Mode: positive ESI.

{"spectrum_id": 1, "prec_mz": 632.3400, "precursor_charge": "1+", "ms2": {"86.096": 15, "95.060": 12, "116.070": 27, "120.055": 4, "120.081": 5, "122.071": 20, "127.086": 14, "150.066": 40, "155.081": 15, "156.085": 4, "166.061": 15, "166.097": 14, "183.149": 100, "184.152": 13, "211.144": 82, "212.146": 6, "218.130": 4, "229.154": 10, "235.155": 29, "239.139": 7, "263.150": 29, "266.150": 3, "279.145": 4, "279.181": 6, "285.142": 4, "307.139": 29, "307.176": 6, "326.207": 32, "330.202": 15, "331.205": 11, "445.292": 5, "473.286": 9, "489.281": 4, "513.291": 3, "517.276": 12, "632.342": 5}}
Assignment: Ion C30H46N7O8+, likely [M+H]+ of C30H45N7O8; structure open. Confidence 0.95. Retention 2.6 min.
Assigned peaks: 632.342: C30H46N7O8+ (precursor) | 517.276: C25H37N6O6+ | 331.205: C24H27O+ | 326.207: C16H28N3O4+ | 239.139: C12H19N2O3+ | 229.154: C11H21N2O3+ | 211.144: C11H19N2O2+ | 183.149: C10H19N2O+ | 166.097: C8H12N3O+ | 166.061: C7H8N3O2+ | 155.081: C7H11N2O2+ | 150.066: C7H8N3O+ | 127.086: C6H11N2O+ | 122.071: C6H8N3+ | 120.081: C8H10N+ | 116.070: C5H10NO2+ | 95.060: C5H7N2+ | 86.096: C5H12N+

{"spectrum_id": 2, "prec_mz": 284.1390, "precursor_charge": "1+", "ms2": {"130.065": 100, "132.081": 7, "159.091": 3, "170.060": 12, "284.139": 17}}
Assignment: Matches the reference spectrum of cyclo(L-Trp-L-Pro). Formula C16H17N3O2, ion [M+H]+, structure O=C1NC(Cc2c[nH]c3ccccc23)C(=O)N2CCCC12. (Carboxylic acids and derivatives). Retention 2.6 min.
Assigned peaks: 284.139: C16H18N3O2+ (precursor) | 170.060: C11H8NO+ | 159.091: C10H11N2+ tryptophan immonium | 132.081: C9H10N+ (*Cc1c[nH]c2ccccc12) | 130.065: C9H8N+ indolylmethyl (quinolinium)

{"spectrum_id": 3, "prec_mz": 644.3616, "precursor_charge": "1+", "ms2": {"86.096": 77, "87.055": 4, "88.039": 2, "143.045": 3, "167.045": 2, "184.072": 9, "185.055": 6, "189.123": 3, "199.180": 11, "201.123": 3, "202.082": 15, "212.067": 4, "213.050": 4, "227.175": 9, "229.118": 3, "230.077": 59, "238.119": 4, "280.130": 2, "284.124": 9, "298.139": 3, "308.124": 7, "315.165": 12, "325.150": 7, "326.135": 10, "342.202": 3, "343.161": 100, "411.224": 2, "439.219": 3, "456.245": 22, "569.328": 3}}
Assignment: Ion C28H50N7O10+, likely [M+H]+ of C28H49N7O10; structure open. Confidence 0.97. Retention 2.6 min.
Assigned peaks: 456.245: C20H34N5O7+ | 308.124: C14H18N3O5+ | 284.124: C12H18N3O5+ | 238.119: C11H16N3O3+ | 230.077: C8H12N3O5+ | 227.175: C12H23N2O2+ | 202.082: C7H12N3O4+ | 199.180: C11H23N2O+ | 185.055: C7H9N2O4+ | 184.072: C7H10N3O3+ | 87.055: C3H7N2O+ | 86.096: C5H12N+

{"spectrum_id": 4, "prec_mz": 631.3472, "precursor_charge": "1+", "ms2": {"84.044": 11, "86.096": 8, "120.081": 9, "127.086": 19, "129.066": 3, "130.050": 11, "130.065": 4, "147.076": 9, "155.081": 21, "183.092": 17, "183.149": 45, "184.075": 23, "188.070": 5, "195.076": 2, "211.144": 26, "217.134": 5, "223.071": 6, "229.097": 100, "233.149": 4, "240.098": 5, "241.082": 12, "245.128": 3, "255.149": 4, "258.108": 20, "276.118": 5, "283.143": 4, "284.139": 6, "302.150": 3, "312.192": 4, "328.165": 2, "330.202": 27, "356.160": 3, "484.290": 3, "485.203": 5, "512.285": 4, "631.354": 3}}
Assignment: Ion C31H47N6O8+, likely [M+H]+ of C31H46N6O8; structure open. Likely class: Polypeptides. Confidence 0.90. Retention 2.6 min.
Assigned peaks: 485.203: C24H29N4O7+ | 330.202: C15H28N3O5+ | 284.139: C16H18N3O2+ | 276.118: C10H18N3O6+ | 258.108: C10H16N3O5+ | 255.149: C16H19N2O+ | 240.098: C10H14N3O4+ | 233.149: C10H21N2O4+ | 229.097: C13H13N2O2+ | 217.134: C13H17N2O+ | 211.144: C11H19N2O2+ | 188.070: C11H10NO2+ | 184.075: C12H10NO+ | 183.149: C10H19N2O+ | 183.092: C12H11N2+ | 155.081: C7H11N2O2+ | 147.076: C5H11N2O3+ | 130.050: C5H8NO3+ | 127.086: C6H11N2O+ | 120.081: C8H10N+ | 86.096: C5H12N+ | 84.044: C4H6NO+

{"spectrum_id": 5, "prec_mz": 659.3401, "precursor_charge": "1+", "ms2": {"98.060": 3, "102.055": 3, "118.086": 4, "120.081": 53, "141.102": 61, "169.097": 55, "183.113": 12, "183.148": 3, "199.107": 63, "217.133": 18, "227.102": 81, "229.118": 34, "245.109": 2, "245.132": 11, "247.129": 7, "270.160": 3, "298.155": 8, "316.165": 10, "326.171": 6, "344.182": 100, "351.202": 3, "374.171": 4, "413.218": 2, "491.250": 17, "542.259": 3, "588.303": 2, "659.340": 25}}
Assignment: Ion C32H47N6O9+, likely [M+H]+ of C32H46N6O9; structure open. Likely class: Carboxylic acids and derivatives. Confidence 0.98. Retention 2.6 min.
Possible structures for C32H46N6O9 [M+H]+ (probability): 0.23 CC(N)C(=O)N1CCCC1C(=O)NC(Cc1ccccc1)C(=O)N1CCCC1C(=O)NC(CCC(=O)O)C(=O)NC(C(=O)O)C(C)C (in silico) | 0.77 other
Assigned peaks: 659.340: C32H47N6O9+ (precursor) | 491.250: C24H35N4O7+ | 344.182: C15H26N3O6+ | 326.171: C15H24N3O5+ | 316.165: C17H22N3O3+ | 298.155: C17H20N3O2+ | 245.132: C19H17+ | 229.118: C10H17N2O4+ | 227.102: C10H15N2O4+ | 217.133: C13H17N2O+ | 199.107: C9H15N2O3+ | 183.113: C9H15N2O2+ | 169.097: C8H13N2O2+ | 141.102: C7H13N2O+ | 120.081: C8H10N+

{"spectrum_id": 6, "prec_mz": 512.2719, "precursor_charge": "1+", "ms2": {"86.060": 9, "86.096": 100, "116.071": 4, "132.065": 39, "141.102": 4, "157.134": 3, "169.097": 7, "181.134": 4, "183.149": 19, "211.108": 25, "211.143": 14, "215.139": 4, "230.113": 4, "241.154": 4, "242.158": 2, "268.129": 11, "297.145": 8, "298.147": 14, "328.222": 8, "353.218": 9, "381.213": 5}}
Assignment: Ion C23H38N5O8+, likely [M+H]+ of C23H37N5O8; structure open. Confidence 0.92. Retention 2.6 min.
Assigned peaks: 381.213: C18H29N4O5+ | 328.222: C16H30N3O4+ | 297.145: C14H21N2O5+ | 268.129: C12H18N3O4+ | 241.154: C12H21N2O3+ | 211.143: C11H19N2O2+ | 211.108: C10H15N2O3+ | 183.149: C10H19N2O+ | 181.134: C10H17N2O+ | 169.097: C8H13N2O2+ | 141.102: C7H13N2O+ | 132.065: C5H10NO3+ | 86.096: C5H12N+ | 86.060: C4H8NO+

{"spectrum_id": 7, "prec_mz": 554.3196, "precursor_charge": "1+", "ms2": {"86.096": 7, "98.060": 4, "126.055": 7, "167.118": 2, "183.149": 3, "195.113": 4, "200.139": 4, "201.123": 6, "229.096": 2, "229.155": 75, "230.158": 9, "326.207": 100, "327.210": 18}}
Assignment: Ion C26H44N5O8+, likely [M+H]+ of C26H43N5O8; structure open. Likely class: Polypeptides. Confidence 0.92. Retention 2.7 min.
Possible structures for C26H43N5O8 [M+H]+ (probability): 0.08 CCC(C)C(NC(=O)C1CCCN1C(=O)C1CCCN1C(=O)C(NC(=O)C(N)CC(=O)O)C(C)CC)C(=O)O (in silico) | 0.03 CCC(C)C(NC(=O)C(N)CC(=O)O)C(=O)N1CCCC1C(=O)N1CCCC1C(=O)NC(CC(C)C)C(=O)O (in silico) | 0.89 other
Assigned peaks: 326.207: C16H28N3O4+ | 229.155: C11H21N2O3+ | 201.123: C9H17N2O3+ | 200.139: C9H18N3O2+ | 126.055: C6H8NO2+ | 98.060: C5H8NO+ | 86.096: C5H12N+

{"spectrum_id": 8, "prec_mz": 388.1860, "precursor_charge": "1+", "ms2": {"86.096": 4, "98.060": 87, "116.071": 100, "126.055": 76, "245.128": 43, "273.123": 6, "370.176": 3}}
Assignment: Ion C20H26N3O5+, likely [M+H]+ of C20H25N3O5; structure open. Likely class: Carboxylic acids and derivatives. Confidence 1.00. Retention 2.7 min.
Possible structures for C20H25N3O5 [M+H]+ (probability): 0.20 O=CN1CCCC1C(=O)NC(Cc1ccccc1)C(=O)N1CCCC1C(=O)O (in silico) | 0.03 O=C1CCN(C(=O)NC(Cc2ccccc2)C(=O)N2CCCC2C(=O)O)CC1 | 0.77 other
Assigned peaks: 273.123: C15H17N2O3+ | 245.128: C14H17N2O2+ | 126.055: C6H8NO2+ | 116.071: C5H10NO2+ | 98.060: C5H8NO+ | 86.096: C5H12N+

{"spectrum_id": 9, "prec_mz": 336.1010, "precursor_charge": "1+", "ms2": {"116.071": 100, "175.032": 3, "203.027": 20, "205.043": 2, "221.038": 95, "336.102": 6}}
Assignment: Best ion formula, uncertain: C15H18N3O4S+. Confidence 0.69. Retention 2.7 min.
Assigned peaks: 336.102: C15H18N3O4S+ (precursor) | 221.038: C10H9N2O2S+ | 203.027: C10H7N2OS+ | 116.071: C5H10NO2+

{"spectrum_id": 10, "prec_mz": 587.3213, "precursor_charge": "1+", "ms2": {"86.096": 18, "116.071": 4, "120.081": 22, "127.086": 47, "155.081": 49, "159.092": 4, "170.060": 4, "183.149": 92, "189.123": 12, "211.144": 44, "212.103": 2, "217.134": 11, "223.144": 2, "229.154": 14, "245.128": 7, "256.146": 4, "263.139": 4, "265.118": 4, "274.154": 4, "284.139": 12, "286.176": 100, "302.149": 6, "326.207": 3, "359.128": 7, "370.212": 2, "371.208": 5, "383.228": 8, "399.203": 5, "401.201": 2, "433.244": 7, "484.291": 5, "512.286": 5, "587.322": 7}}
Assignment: Ion C29H43N6O7+, likely [M+H]+ of C29H42N6O7; structure open. Likely class: Polypeptides. Confidence 0.99. Retention 2.7 min.
Possible structures for C29H42N6O7 [M+H]+ (probability): 0.13 CC(C)CC(NC(=O)C1CCCN1C(=O)C(Cc1ccccc1)NC(=O)C1CCCN1C(=O)CN)C(=O)NCC(=O)O (in silico) | 0.06 CCC(C)C(NC(=O)C1CCCN1C(=O)C(Cc1ccccc1)NC(=O)C1CCCN1C(=O)CN)C(=O)NCC(=O)O (in silico) | 0.81 other
Assigned peaks: 587.322: C29H43N6O7+ (precursor) | 512.286: C27H38N5O5+ (C2H5NO2 lost) | 484.291: C26H38N5O4+ | 433.244: C22H33N4O5+ | 399.203: C21H27N4O4+ | 383.228: C18H31N4O5+ | 371.208: C20H27N4O3+ | 302.149: C16H20N3O3+ | 286.176: C13H24N3O4+ | 284.139: C16H18N3O2+ | 245.128: C14H17N2O2+ | 229.154: C11H21N2O3+ | 217.134: C13H17N2O+ | 211.144: C11H19N2O2+ | 189.123: C8H17N2O3+ | 183.149: C10H19N2O+ | 170.060: C11H8NO+ | 155.081: C7H11N2O2+ | 127.086: C6H11N2O+ | 120.081: C8H10N+ | 116.071: C5H10NO2+ | 86.096: C5H12N+

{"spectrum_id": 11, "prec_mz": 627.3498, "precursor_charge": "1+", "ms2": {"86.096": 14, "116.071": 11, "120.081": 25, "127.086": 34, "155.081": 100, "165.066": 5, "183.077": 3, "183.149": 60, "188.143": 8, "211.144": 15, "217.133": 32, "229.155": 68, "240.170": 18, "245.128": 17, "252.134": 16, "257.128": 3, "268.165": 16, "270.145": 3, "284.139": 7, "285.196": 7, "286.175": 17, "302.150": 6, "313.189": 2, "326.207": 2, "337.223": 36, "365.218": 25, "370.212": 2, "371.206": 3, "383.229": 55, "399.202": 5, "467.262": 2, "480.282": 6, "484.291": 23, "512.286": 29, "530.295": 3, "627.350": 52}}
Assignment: Ion C32H47N6O7+, likely [M+H]+ of C32H46N6O7; structure open. Likely class: Polypeptides. Confidence 0.98. Retention 2.7 min.
Possible structures for C32H46N6O7 [M+H]+ (probability): 0.14 Isoleucine, L-prolyl-phenylalanyl-prolylglycyl-prolyl-, CCC(C)C(NC(=O)C1CCCN1C(=O)CNC(=O)C1CCCN1C(=O)C(Cc1ccccc1)NC(=O)C1CCCN1)C(=O)O | 0.05 CC(C)CC(NC(=O)C1CCCN1C(=O)CNC(=O)C1CCCN1C(=O)C(N)Cc1ccccc1)C(=O)N1CCCC1C(=O)O (in silico) | 0.03 CCC(C)C(NC(=O)C1CCCN1C(=O)CNC(=O)C1CCCN1C(=O)C(N)Cc1ccccc1)C(=O)N1CCCC1C(=O)O (in silico) | 0.78 other
Assigned peaks: 627.350: C32H47N6O7+ (precursor) | 512.286: C27H38N5O5+ | 484.291: C26H38N5O4+ | 480.282: C23H38N5O6+ | 399.202: C21H27N4O4+ | 383.229: C18H31N4O5+ | 365.218: C18H29N4O4+ | 302.150: C16H20N3O3+ | 286.175: C13H24N3O4+ | 285.196: C18H25N2O+ | 284.139: C16H18N3O2+ | 268.165: C13H22N3O3+ | 252.134: C12H18N3O3+ | 245.128: C14H17N2O2+ | 240.170: C12H22N3O2+ | 229.155: C11H21N2O3+ | 217.133: C13H17N2O+ | 211.144: C11H19N2O2+ | 188.143: C13H18N+ | 183.149: C10H19N2O+ | 165.066: C8H9N2O2+ | 155.081: C7H11N2O2+ | 127.086: C6H11N2O+ | 120.081: C8H10N+ | 116.071: C5H10NO2+ | 86.096: C5H12N+

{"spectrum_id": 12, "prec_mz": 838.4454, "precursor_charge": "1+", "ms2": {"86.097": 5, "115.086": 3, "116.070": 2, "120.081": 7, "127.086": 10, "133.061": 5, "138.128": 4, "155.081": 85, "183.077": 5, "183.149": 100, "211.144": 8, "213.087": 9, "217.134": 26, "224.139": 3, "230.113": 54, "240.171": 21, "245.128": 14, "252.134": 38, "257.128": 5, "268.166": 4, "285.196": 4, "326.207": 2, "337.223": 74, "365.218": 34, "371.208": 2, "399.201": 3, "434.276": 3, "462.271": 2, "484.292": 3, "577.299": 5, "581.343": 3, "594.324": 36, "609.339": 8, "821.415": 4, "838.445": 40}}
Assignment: Ion C41H60N9O10+, likely [M+H]+ of C41H59N9O10; structure open. Likely class: Peptidomimetics. Confidence 0.95. Retention 2.7 min.
Possible structures for C41H59N9O10 [M+H]+ (probability): 0.45 CCC(C)C(NC(=O)C1CCCN1C(=O)CNC(=O)C1CCCN1C(=O)C(Cc1ccccc1)NC(=O)C1CCCN1)C(=O)N1CCCC1C(=O)NC(CC(N)=O)C(=O)O | 0.04 CC(C)CC(NC(=O)C1CCCN1C(=O)CNC(=O)C1CCCN1C(=O)C(Cc1ccccc1)NC(=O)C1CCCN1)C(=O)N1CCCC1C(=O)NC(CC(N)=O)C(=O)O (in silico) | 0.51 other
Assigned peaks: 838.445: C41H60N9O10+ (precursor) | 268.166: C13H22N3O3+ | 257.128: C15H17N2O2+ | 252.134: C12H18N3O3+ | 245.128: C14H17N2O2+ | 240.171: C12H22N3O2+ | 230.113: C9H16N3O4+ | 217.134: C13H17N2O+ | 213.087: C9H13N2O4+ | 211.144: C11H19N2O2+ | 183.149: C10H19N2O+ | 183.077: C8H11N2O3+ | 155.081: C7H11N2O2+ | 133.061: C4H9N2O3+ | 127.086: C6H11N2O+ | 120.081: C8H10N+ | 86.097: C5H12N+

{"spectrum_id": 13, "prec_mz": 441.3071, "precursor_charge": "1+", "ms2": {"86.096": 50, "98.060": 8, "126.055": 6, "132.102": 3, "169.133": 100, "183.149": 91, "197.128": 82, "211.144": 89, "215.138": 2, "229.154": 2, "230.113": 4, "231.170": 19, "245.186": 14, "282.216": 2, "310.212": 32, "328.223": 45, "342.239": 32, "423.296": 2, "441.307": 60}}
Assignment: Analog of diprotin A (CCC(C)C(N)C(=O)N1CCCC1C(=O)NC(C(=O)O)C(C)CC); mass difference +99.0684, +C5H9NO. Ion C22H41N4O5+, neutral C22H40N4O5. Treat the relationship as a lead only. Retention 2.7 min.
Assigned peaks: 441.307: C22H41N4O5+ (precursor) | 342.239: C17H32N3O4+ (C5H9NO lost) | 328.223: C16H30N3O4+ | 310.212: C16H28N3O3+ | 282.216: C15H28N3O2+ | 231.170: C11H23N2O3+ | 229.154: C11H21N2O3+ | 215.138: C10H19N2O3+ | 211.144: C11H19N2O2+ | 197.128: C10H17N2O2+ | 183.149: C10H19N2O+ | 169.133: C9H17N2O+ | 132.102: C6H14NO2+ | 126.055: C6H8NO2+ | 98.060: C5H8NO+ | 86.096: C5H12N+

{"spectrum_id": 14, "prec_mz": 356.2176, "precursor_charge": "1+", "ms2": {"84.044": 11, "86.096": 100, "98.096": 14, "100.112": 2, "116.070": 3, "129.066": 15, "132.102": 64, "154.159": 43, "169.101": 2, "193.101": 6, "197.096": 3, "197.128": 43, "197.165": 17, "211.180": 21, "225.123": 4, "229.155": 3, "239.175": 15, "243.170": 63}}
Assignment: Ion formula C17H30N3O5+; adduct and structure open. Confidence 1.00. Retention 2.7 min.
Assigned peaks: 243.170: C12H23N2O3+ | 239.175: C13H23N2O2+ | 211.180: C12H23N2O+ | 197.165: C11H21N2O+ | 197.128: C10H17N2O2+ | 193.101: C15H13+ | 154.159: C10H20N+ | 132.102: C6H14NO2+ | 129.066: C5H9N2O2+ | 98.096: C6H12N+ | 86.096: C5H12N+ | 84.044: C4H6NO+

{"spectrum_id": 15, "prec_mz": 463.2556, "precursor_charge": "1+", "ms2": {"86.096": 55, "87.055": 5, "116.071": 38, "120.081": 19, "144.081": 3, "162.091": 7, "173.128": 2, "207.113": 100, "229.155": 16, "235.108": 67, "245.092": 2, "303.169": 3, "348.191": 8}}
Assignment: Ion C23H35N4O6+, likely [M+H]+ of C23H34N4O6; structure open. Confidence 1.00. Retention 2.7 min.
Possible structures for C23H34N4O6 [M+H]+ (probability): 0.07 CCC(C)C(NC(=O)C(Cc1ccccc1)NC(=O)C(N)CO)C(=O)N1CCCC1C(=O)O (in silico) | 0.07 CC(C)CC(NC(=O)C(Cc1ccccc1)NC(=O)C(N)CO)C(=O)N1CCCC1C(=O)O (in silico) | 0.86 other
Assigned peaks: 348.191: C18H26N3O4+ | 235.108: C12H15N2O3+ | 229.155: C11H21N2O3+ | 207.113: C11H15N2O2+ | 162.091: C10H12NO+ | 120.081: C8H10N+ | 116.071: C5H10NO2+ | 87.055: C3H7N2O+ | 86.096: C5H12N+

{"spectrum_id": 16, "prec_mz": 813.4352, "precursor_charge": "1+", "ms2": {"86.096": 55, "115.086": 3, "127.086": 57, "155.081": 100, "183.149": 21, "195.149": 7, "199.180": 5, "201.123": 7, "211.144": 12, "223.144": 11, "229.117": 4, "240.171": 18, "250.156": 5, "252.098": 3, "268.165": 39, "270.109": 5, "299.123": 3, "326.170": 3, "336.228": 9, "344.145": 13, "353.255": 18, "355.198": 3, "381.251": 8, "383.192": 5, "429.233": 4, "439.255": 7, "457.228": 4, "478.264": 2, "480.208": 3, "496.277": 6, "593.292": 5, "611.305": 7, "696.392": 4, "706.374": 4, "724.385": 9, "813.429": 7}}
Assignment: Ion C36H61N8O13+, likely [M+H]+ of C36H60N8O13; structure open. Likely class: Polypeptides. Confidence 0.98. Retention 2.7 min.
Assigned peaks: 813.429: C36H61N8O13+ (precursor) | 724.385: C33H54N7O11+ (C3H7NO2 lost) | 336.228: C18H30N3O3+ | 268.165: C13H22N3O3+ | 240.171: C12H22N3O2+ | 223.144: C12H19N2O2+ | 211.144: C11H19N2O2+ | 201.123: C9H17N2O3+ | 199.180: C11H23N2O+ | 195.149: C11H19N2O+ | 183.149: C10H19N2O+ | 155.081: C7H11N2O2+ | 127.086: C6H11N2O+ | 86.096: C5H12N+

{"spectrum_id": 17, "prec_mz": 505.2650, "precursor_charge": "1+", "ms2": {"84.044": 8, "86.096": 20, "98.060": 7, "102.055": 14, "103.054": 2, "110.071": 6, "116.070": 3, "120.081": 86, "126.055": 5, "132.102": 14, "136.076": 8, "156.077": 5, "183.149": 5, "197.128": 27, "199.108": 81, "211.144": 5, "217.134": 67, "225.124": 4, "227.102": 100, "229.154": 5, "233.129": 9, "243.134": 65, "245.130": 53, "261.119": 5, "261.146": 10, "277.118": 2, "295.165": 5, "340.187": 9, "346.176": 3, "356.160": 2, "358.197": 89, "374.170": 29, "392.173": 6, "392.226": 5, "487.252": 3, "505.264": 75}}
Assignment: Ion C25H37N4O7+, likely [M+H]+ of C25H36N4O7; structure open. Confidence 0.96. Retention 2.7 min.
Assigned peaks: 505.264: C25H37N4O7+ (precursor) | 374.170: C19H24N3O5+ | 358.197: C16H28N3O6+ | 340.187: C16H26N3O5+ | 295.165: C15H23N2O4+ | 261.146: C14H19N3O2+• | 261.119: C9H17N4O5+ | 243.134: C11H19N2O4+ | 233.129: C13H17N2O2+ | 229.154: C11H21N2O3+ | 227.102: C10H15N2O4+ | 225.124: C11H17N2O3+ | 217.134: C13H17N2O+ | 211.144: C11H19N2O2+ | 199.108: C9H15N2O3+ | 197.128: C10H17N2O2+ | 183.149: C10H19N2O+ | 156.077: C6H10N3O2+ | 136.076: C8H10NO+ | 132.102: C6H14NO2+ | 126.055: C6H8NO2+ | 120.081: C8H10N+ | 110.071: C5H8N3+ | 102.055: C4H8NO2+ | 98.060: C5H8NO+ | 86.096: C5H12N+ | 84.044: C4H6NO+

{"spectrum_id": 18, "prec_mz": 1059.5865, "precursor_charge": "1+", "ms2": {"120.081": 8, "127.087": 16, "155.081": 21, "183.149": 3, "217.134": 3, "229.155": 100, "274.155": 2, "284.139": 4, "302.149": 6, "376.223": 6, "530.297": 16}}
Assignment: Ion formula C54H79N10O12+; adduct and structure open. Likely class: Polypeptides. Confidence 0.96. Retention 2.8 min.
Possible structures for C27H39N5O6 [2M+H]+ (probability): 0.30 CCC(C)C(NC(=O)C1CCCN1C(=O)C(Cc1ccccc1)NC(=O)C1CCCN1C(=O)CN)C(=O)O | 0.21 CC(C)CC(NC(=O)C1CCCN1C(=O)C(Cc1ccccc1)NC(=O)C1CCCN1C(=O)CN)C(=O)O | 0.49 other
Assigned peaks: 302.149: C16H20N3O3+ | 229.155: C11H21N2O3+ | 155.081: C7H11N2O2+ | 127.087: C6H11N2O+ | 120.081: C8H10N+

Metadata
Source: Pseudomonas
Mass spectrometer: Q Exactive
Preparation in this study: Crude Pseudomonas extract fractionated by SPE (20-100%) and numbered chromatographic fractions; LC-MS/MS on a Q Exactive.
Title: Fractions Pseudomonas
Keywords: Bioactivity guided fractionation
